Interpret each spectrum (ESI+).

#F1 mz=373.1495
* 85.029;21 <C4H5O2+>
* 86.097;7
* 91.058;8
* 93.070;8 <C7H9+>
* 95.013;6 <C5H3O2+>
* 95.086;6 <C7H11+>
* 105.070;9 <C8H9+>
* 107.086;56 <C8H11+>
* 109.101;9 <C8H13+>
* 119.086;14 <C9H11+>
* 121.101;13 <C9H13+>
* 131.034;7 <C5H7O4+>
* 133.101;22 <C10H13+>
* 135.117;6 <C10H15+>
* 139.075;8 <C8H11O2+>
* 141.018;22 <C6H5O4+>
* 149.096;12 <C10H13O+>
* 151.112;18 <C10H15O+>
* 161.096;16 <C11H13O+>
* 167.107;60 <C10H15O2+>
* 178.033;6
* 178.228;19
* 179.107;69 <C11H15O2+>
* 195.135;6
* 197.117;100 <C11H17O3+>
* 199.028;9
* 199.065;6
* 200.068;7
Assignment: Likely formula C17H24O9 ([M+H]+, ion C17H25O9+). Confidence 0.93. Energy setting: 40.

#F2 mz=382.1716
* 143.107;13 <C8H15O2+>
* 171.102;100 <C9H15O3+>
* 178.087;3
* 189.113;69 <C9H17O4+>
* 206.081;26 <C11H12NO3+>
* 207.066;8 <C11H11O4+>
* 207.100;6
* 314.088;4
* 382.174;5 <C15H28NO10+ precursor>
Assignment: The ion is C15H28NO10+. Confidence 0.98. Energy setting: 15.

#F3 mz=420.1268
* 57.070;1 <C4H9+>
* 71.086;3 <C5H11+>
* 85.101;3 <C6H13+>
* 149.023;3 <C8H5O3+>
* 150.026;1
* 205.097;1
* 206.101;1
* 209.117;1 <C12H17O3+>
* 227.128;1 <C12H19O4+>
* 244.095;2 <C9H19KNO4+>
* 244.126;1
* 402.115;1
* 420.127;100 <C15H27KNO10+ precursor>
Assignment: The ion is C15H27KNO10+. This ion alone may not settle the call. Confidence 0.95. Energy setting: 15.

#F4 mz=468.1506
* 85.028;3
* 115.054;8 <C9H7+>
* 137.060;6 <C8H9O2+>
* 143.049;12 <C10H7O+>
* 147.081;6 <C10H11O+>
* 160.052;7
* 161.060;6 <C10H9O2+>
* 171.044;11 <C11H7O2+>
* 175.076;11 <C11H11O2+>
* 178.225;4
* 188.047;7
* 203.070;100 <C12H11O3+>
Assignment: Level 4: C21H22O11 | [M+NH4]+. Energy setting: 50.

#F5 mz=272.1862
* 51.940;5
* 55.018;17 <C3H3O+>
* 55.054;8 <C4H7+>
* 55.934;4
* 56.965;30
* 57.034;9 <C3H5O+>
* 58.065;10 <C3H8N+>
* 60.081;5 <C3H10N+>
* 79.054;4
* 84.081;6 <C5H10N+>
* 84.960;19
* 85.029;100 <C4H5O2+>
* 90.948;6
* 91.054;6 <C7H7+>
* 95.049;6 <C6H7O+>
* 97.007;3
* 102.970;5
* 115.054;4
* 116.966;6
* 128.062;4
* 139.054;3
* 164.916;9
* 180.080;3
Assignment: The ion is C14H26NO4+. Class: Fatty Acyls. Confidence 1.00. Energy setting: 80.

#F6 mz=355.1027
* 179.070;100 <C10H11O3+>
* 308.900;8
Assignment: Tentative composition C16H19O9+. Confidence 0.54. Energy setting: 25.

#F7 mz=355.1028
* 85.028;3
* 109.065;8 <C7H9O+>
* 137.060;5 <C8H9O2+>
* 141.018;4 <C6H5O4+>
* 179.070;100 <C10H11O3+>
* 218.905;5
* 308.901;5
Assignment: Tentative composition C16H19O9+. Confidence 0.54. Energy setting: 40.

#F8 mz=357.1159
* 178.227;4
* 181.084;100 <C8H14NaO3+>
* 199.022;6 <C6H8NaO6+>
* 310.901;3
* 357.116;38 <C14H22NaO9+ precursor>
Assignment: Likely formula C14H22O9 ([M+Na]+, ion C14H22NaO9+). Class: Organooxygen compounds. This ion alone may not settle the call. Confidence 0.92. Energy setting: 20.

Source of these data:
Organism listed for the study: Homo sapiens
Data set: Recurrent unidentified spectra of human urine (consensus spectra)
